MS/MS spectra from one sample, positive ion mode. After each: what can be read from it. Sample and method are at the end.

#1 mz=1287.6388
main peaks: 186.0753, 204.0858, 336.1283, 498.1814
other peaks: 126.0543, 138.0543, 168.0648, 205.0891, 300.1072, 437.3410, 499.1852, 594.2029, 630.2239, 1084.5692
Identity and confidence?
Ion C62H99N2O26+, likely [M+H]+ of C62H98N2O26; structure open. Confidence 0.97. RT = 416 s.
Assigned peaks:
126.0543 C6H8NO2+
138.0543 C7H8NO2+
168.0648 C8H10NO3+
186.0753 C8H12NO4+
204.0858 C8H14NO5+
300.1072 C13H18NO7+
336.1283 C13H22NO9+
437.3410 C30H45O2+

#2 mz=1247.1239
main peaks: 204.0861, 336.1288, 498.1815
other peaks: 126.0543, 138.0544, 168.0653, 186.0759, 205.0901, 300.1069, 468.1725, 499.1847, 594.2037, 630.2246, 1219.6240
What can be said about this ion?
Unassigned. RT = 444 s

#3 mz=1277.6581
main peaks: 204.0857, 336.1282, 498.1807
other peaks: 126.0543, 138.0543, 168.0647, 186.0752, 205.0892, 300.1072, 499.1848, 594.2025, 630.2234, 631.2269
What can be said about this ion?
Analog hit: Sarasinoside M2 | CC(=O)NC1C(OC2COC(OC3CCC4(C)C5=CCC6(C)C(=C(CCC4C3(C)C)O5)CCC6C(C)CC(=O)C=C(C)C)C(OC3OC(COC4OCC(O)C(O)C4OC4OC(CO)C(O)C(O)C4O)C(O)C(O)C3NC(C)=O)C2O)OC(CO)C(O)C1O | [M+H]+ | delta +4.0313 | +H4. Likely C61H100N2O26, observed as [M+H]+. Suggests four more hydrogens. RT = 431 s.
Assigned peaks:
126.0543 C6H8NO2+
138.0543 C7H8NO2+
168.0647 C8H10NO3+
186.0752 C8H12NO4+
204.0857 C8H14NO5+
300.1072 C13H18NO7+
336.1282 C13H22NO9+

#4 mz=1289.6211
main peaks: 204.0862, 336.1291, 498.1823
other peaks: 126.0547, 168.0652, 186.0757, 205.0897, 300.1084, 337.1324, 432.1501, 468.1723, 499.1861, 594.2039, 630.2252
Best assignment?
Level 3: related to the [M+H]+ ion of Sarasinoside E, CC(=O)NC1C(OC2COC(OC3CCC4(C)C5CC(O)C6(C)C(=C5CCC4(O)C3(C)C)CCC6C(C)CC(=O)C=C(C)C)C(OC3OC(COC4OCC(O)C(O)C4OC4OC(CO)C(O)C(O)C4O)C(O)C(O)C3NC(C)=O)C2O)OC(CO)C(O)C1O, with -H2 (-2.0157 Da). Ion C61H97N2O27+, neutral C61H96N2O27. RT = 406 s.
Assigned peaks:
126.0547 C6H8NO2+
168.0652 C8H10NO3+
186.0757 C8H12NO4+
204.0862 C8H14NO5+
300.1084 C13H18NO7+
336.1291 C13H22NO9+
432.1501 C18H26NO11+

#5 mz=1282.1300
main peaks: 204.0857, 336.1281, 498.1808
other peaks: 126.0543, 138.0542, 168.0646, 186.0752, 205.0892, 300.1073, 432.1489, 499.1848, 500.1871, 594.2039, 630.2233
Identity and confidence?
No confident match or formula. RT = 454 s

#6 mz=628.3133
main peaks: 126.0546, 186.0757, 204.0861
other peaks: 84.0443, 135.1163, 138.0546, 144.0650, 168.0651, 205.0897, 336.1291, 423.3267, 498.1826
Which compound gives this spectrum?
No confident match or formula. RT = 434 s

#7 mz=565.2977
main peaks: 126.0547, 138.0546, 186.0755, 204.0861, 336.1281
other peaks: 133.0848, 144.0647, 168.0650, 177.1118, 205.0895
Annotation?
No annotation. RT = 426 s

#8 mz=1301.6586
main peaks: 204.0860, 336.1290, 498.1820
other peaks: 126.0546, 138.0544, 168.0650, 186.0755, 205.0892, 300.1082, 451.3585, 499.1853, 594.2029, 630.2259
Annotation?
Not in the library, but it fragments like Sarasinoside M2 (CC(=O)NC1C(OC2COC(OC3CCC4(C)C5=CCC6(C)C(=C(CCC4C3(C)C)O5)CCC6C(C)CC(=O)C=C(C)C)C(OC3OC(COC4OCC(O)C(O)C4OC4OC(CO)C(O)C(O)C4O)C(O)C(O)C3NC(C)=O)C2O)OC(CO)C(O)C1O) offset by +28.0313 = +C2H4. Formula C63H100N2O26, [M+H]+. RT = 449 s.
Assigned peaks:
126.0546 C6H8NO2+
138.0544 C7H8NO2+
168.0650 C8H10NO3+
186.0755 C8H12NO4+
204.0860 C8H14NO5+
300.1082 C13H18NO7+
336.1290 C13H22NO9+

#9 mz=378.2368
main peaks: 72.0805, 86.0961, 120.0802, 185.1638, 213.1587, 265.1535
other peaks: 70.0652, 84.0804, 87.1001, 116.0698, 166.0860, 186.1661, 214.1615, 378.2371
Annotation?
Ion C20H32N3O4+, likely [M+H]+ of C20H31N3O4; structure open. Confidence 0.98. RT = 323 s.
Possible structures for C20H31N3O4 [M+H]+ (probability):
Ile-Val-Phe, CCC(C)C(N)C(=O)NC(C(=O)NC(Cc1ccccc1)C(=O)O)C(C)C 44%
Leu-Val-Phe, CC(C)CC(N)C(=O)NC(C(=O)NC(Cc1ccccc1)C(=O)O)C(C)C 4%
Val-Ile-Phe, CCC(C)C(NC(=O)C(N)C(C)C)C(=O)NC(Cc1ccccc1)C(=O)O 3%
not listed 49%
Assigned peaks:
70.0652 C4H8N+
72.0805 C4H10N+
84.0804 C5H10N+
86.0961 C5H12N+
116.0698 C5H10NO2+
120.0802 C8H10N+
166.0860 C9H12NO2+
185.1638 C10H21N2O+
213.1587 C11H21N2O2+
265.1535 C14H21N2O3+
378.2371 C20H32N3O4+ (precursor)

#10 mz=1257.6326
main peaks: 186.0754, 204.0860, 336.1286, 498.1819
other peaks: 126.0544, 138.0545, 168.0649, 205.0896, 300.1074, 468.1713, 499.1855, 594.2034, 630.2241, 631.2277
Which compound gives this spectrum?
Sarasinoside B2/B3, C61H96N2O25, [M+H]+, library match (level 2). SMILES CC(=O)NC1C(OC2COC(OC3CCC4(C)C5=CCC6(C)C(CCC6C(C)CC(=O)C=C(C)C)C5=CCC4C3(C)C)C(OC3OC(COC4OCC(O)C(O)C4OC4OC(CO)C(O)C(O)C4O)C(O)C(O)C3NC(C)=O)C2O)OC(CO)C(O)C1O Stereochemistry is not determined. RT = 448 s.
Assigned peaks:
126.0544 C6H8NO2+
138.0545 C7H8NO2+
168.0649 C8H10NO3+
186.0754 C8H12NO4+
204.0860 C8H14NO5+
300.1074 C13H18NO7+
336.1286 C13H22NO9+

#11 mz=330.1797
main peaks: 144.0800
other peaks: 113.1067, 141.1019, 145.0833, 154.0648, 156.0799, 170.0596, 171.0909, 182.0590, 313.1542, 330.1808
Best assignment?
Ion C18H24N3O3+, likely [M+H]+ of C18H23N3O3; structure open. Confidence 1.00. RT = 330 s.
Possible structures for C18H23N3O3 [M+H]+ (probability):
CC(C)CC(NC(=O)C1Cc2c([nH]c3ccccc23)CN1)C(=O)O (in silico) 10%
CCC(C)C(NC(=O)C1Cc2c([nH]c3ccccc23)CN1)C(=O)O (in silico) 3%
not listed 87%
Assigned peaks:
113.1067 C6H13N2+
141.1019 C7H13N2O+
144.0800 C10H10N+
154.0648 C11H8N+
156.0799 C11H10N+
170.0596 C11H8NO+
171.0909 C11H11N2+
182.0590 C12H8NO+
313.1542 C18H21N2O3+ (NH3 lost)
330.1808 C18H24N3O3+ (precursor)

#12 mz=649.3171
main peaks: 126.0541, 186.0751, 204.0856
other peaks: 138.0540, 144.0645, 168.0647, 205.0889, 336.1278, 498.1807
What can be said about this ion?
No confident match or formula. RT = 455 s

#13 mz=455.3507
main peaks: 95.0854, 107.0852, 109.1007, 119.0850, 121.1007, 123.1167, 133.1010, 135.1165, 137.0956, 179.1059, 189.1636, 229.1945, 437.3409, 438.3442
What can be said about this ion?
Ion formula C30H47O3+; adduct and structure open. Confidence 1.00. RT = 436 s.
Assigned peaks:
95.0854 C7H11+
107.0852 C8H11+
109.1007 C8H13+
119.0850 C9H11+
121.1007 C9H13+
123.1167 C9H15+
133.1010 C10H13+
135.1165 C10H15+
137.0956 C9H13O+
179.1059 C11H15O2+
189.1636 C14H21+
229.1945 C17H25+
437.3409 C30H45O2+ (H2O lost)

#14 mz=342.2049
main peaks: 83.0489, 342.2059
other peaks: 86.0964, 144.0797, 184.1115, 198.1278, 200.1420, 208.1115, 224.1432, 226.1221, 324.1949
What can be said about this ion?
Ion formula probably C21H28NO3+. Confidence 0.63. RT = 344 s.
Assigned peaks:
83.0489 C5H7O+
86.0964 C5H12N+
144.0797 C10H10N+
184.1115 C13H14N+
198.1278 C14H16N+
200.1420 C14H18N+
208.1115 C15H14N+
224.1432 C16H18N+
226.1221 C15H16NO+
324.1949 C21H26NO2+ (H2O lost)
342.2059 C21H28NO3+ (precursor)

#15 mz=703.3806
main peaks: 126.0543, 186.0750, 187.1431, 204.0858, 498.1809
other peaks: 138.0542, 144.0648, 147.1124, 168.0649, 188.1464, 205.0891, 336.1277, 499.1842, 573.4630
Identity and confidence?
No annotation. RT = 349 s

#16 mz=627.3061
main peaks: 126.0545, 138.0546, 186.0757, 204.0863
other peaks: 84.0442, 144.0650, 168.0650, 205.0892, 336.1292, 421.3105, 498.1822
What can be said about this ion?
Unassigned. RT = 383 s

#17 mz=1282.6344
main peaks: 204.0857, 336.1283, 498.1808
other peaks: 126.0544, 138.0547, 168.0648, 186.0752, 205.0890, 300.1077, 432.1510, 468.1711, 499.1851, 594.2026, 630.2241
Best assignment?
Unassigned. RT = 440 s

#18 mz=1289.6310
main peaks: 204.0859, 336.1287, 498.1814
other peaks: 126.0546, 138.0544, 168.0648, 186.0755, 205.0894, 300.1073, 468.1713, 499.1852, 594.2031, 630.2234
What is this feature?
Ion formula C61H97N2O27+; adduct and structure open. Confidence 0.93. RT = 437 s.
Assigned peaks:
126.0546 C6H8NO2+
138.0544 C7H8NO2+
168.0648 C8H10NO3+
186.0755 C8H12NO4+
204.0859 C8H14NO5+
300.1073 C13H18NO7+
336.1287 C13H22NO9+

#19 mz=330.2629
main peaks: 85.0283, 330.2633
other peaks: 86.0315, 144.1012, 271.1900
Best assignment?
Level 3: CAR 11:0 | C18H35NO4 | [M+H]+. RT = 463 s.
Assigned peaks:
85.0283 C4H5O2+
144.1012 C7H14NO2+
271.1900 C15H27O4+ (C3H9N lost)
330.2633 C18H36NO4+ (precursor)

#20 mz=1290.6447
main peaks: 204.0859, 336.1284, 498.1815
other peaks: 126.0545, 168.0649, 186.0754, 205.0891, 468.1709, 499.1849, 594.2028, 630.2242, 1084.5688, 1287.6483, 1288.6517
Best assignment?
Ion formula C62H100NO27+; adduct and structure open. This ion alone may not settle the call. Confidence 0.97. RT = 418 s.
Assigned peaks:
126.0545 C6H8NO2+
168.0649 C8H10NO3+
186.0754 C8H12NO4+
204.0859 C8H14NO5+
336.1284 C13H22NO9+

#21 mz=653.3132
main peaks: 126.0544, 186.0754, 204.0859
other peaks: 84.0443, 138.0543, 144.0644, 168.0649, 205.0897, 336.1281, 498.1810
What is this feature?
Unknown. RT = 375 s

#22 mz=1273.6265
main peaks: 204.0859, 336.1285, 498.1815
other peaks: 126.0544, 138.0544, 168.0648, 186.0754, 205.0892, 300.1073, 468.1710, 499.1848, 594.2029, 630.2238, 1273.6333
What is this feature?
Ion formula C61H97N2O26+; adduct and structure open. Confidence 0.95. RT = 404 s.
Assigned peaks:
126.0544 C6H8NO2+
138.0544 C7H8NO2+
168.0648 C8H10NO3+
186.0754 C8H12NO4+
204.0859 C8H14NO5+
300.1073 C13H18NO7+
336.1285 C13H22NO9+
1273.6333 C61H97N2O26+ (precursor)

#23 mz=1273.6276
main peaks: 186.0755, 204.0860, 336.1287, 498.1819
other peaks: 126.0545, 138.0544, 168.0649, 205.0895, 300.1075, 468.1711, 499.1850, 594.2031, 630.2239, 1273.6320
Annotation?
Ion formula C61H97N2O26+; adduct and structure open. Confidence 0.95. RT = 445 s.
Assigned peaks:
126.0545 C6H8NO2+
138.0544 C7H8NO2+
168.0649 C8H10NO3+
186.0755 C8H12NO4+
204.0860 C8H14NO5+
300.1075 C13H18NO7+
336.1287 C13H22NO9+
1273.6320 C61H97N2O26+ (precursor)

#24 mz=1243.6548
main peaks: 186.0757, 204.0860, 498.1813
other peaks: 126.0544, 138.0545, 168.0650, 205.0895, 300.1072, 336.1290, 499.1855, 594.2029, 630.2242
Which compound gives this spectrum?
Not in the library, but it fragments like Sarasinoside B2/B3 (CC(=O)NC1C(OC2COC(OC3CCC4(C)C5=CCC6(C)C(CCC6C(C)CC(=O)C=C(C)C)C5=CCC4C3(C)C)C(OC3OC(COC4OCC(O)C(O)C4OC4OC(CO)C(O)C(O)C4O)C(O)C(O)C3NC(C)=O)C2O)OC(CO)C(O)C1O) offset by -13.9793 = +H2 -O. Ion C61H99N2O24+, neutral C61H98N2O24. Reads as a carbonyl reduced to CH2. RT = 449 s.
Assigned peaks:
126.0544 C6H8NO2+
138.0545 C7H8NO2+
168.0650 C8H10NO3+
186.0757 C8H12NO4+
204.0860 C8H14NO5+
300.1072 C13H18NO7+
336.1290 C13H22NO9+

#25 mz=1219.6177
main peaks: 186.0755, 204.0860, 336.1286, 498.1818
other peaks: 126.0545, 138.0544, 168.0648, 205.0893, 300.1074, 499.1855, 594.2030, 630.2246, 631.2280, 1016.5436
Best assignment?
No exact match. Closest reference: Sarasinoside G, CC(=O)NC1C(OC2COC(OC3CCC4(C)C5=CCC6(C)C(C(C)CC(=O)C=C(C)C)CCC6(C)C5CCC4C3(C)C)C(OC3OC(COC4OCC(O)C(O)C4OC4OC(CO)C(O)C(O)C4O)C(O)C(O)C3NC(C)=O)C2O)OC(CO)C(O)C1O ([M+H]+ 1273.6688), shifted by -54.0470 (-C4H6). So [M+H]+ of C58H94N2O25. RT = 441 s.
Assigned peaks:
126.0545 C6H8NO2+
138.0544 C7H8NO2+
168.0648 C8H10NO3+
186.0755 C8H12NO4+
204.0860 C8H14NO5+
300.1074 C13H18NO7+
336.1286 C13H22NO9+

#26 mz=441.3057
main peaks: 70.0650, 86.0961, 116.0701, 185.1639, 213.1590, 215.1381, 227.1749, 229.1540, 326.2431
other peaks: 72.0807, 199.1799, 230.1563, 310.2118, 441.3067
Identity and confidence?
Ion C22H41N4O5+, likely [M+H]+ of C22H40N4O5; structure open. Likely class: Polypeptides. Confidence 0.95. RT = 321 s.
Assigned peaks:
70.0650 C4H8N+
72.0807 C4H10N+
86.0961 C5H12N+
116.0701 C5H10NO2+
185.1639 C10H21N2O+
199.1799 C11H23N2O+
213.1590 C11H21N2O2+
215.1381 C10H19N2O3+
227.1749 C12H23N2O2+
229.1540 C11H21N2O3+
310.2118 C16H28N3O3+
326.2431 C17H32N3O3+
441.3067 C22H41N4O5+ (precursor)

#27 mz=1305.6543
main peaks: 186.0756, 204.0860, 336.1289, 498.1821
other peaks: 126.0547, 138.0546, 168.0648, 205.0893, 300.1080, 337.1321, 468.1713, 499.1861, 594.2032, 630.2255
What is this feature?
Ion formula C62H101N2O27+; adduct and structure open. Confidence 0.98. RT = 447 s.
Assigned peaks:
126.0547 C6H8NO2+
138.0546 C7H8NO2+
168.0648 C8H10NO3+
186.0756 C8H12NO4+
204.0860 C8H14NO5+
336.1289 C13H22NO9+

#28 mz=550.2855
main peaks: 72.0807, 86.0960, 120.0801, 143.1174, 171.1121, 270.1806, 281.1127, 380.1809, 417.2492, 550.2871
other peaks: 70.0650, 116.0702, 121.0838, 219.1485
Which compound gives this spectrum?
Ion C26H40N5O8+, likely [M+H]+ of C26H39N5O8; structure open. Confidence 1.00. RT = 321 s.
Assigned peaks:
70.0650 C4H8N+
72.0807 C4H10N+
86.0960 C5H12N+
116.0702 C5H10NO2+
120.0801 C8H10N+
143.1174 C7H15N2O+
171.1121 C8H15N2O2+
219.1485 C13H19N2O+
270.1806 C13H24N3O3+
281.1127 C13H17N2O5+
380.1809 C18H26N3O6+
550.2871 C26H40N5O8+ (precursor)

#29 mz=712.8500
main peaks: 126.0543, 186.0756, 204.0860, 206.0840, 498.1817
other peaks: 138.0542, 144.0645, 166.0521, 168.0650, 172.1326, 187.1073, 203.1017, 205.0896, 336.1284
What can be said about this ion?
Unassigned. RT = 362 s

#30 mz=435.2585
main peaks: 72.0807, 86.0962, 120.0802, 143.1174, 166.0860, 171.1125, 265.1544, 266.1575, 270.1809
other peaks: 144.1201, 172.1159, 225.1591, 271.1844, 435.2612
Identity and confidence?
Ion C22H35N4O5+, likely [M+H]+ of C22H34N4O5; structure open. Likely class: Polypeptides. Confidence 1.00. RT = 338 s.
Assigned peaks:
72.0807 C4H10N+
86.0962 C5H12N+
120.0802 C8H10N+
143.1174 C7H15N2O+
166.0860 C9H12NO2+
171.1125 C8H15N2O2+
225.1591 C12H21N2O2+
265.1544 C14H21N2O3+
270.1809 C13H24N3O3+
435.2612 C22H35N4O5+ (precursor)

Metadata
Species: Melophlus (sponge)
Study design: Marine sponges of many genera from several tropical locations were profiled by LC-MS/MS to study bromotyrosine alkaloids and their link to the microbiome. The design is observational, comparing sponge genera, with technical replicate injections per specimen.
Extract: dichloromethane-methanol (1:1)
Material: frozen sponge tissue
Method: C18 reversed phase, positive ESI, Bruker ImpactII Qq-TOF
Setting: Guam
Study: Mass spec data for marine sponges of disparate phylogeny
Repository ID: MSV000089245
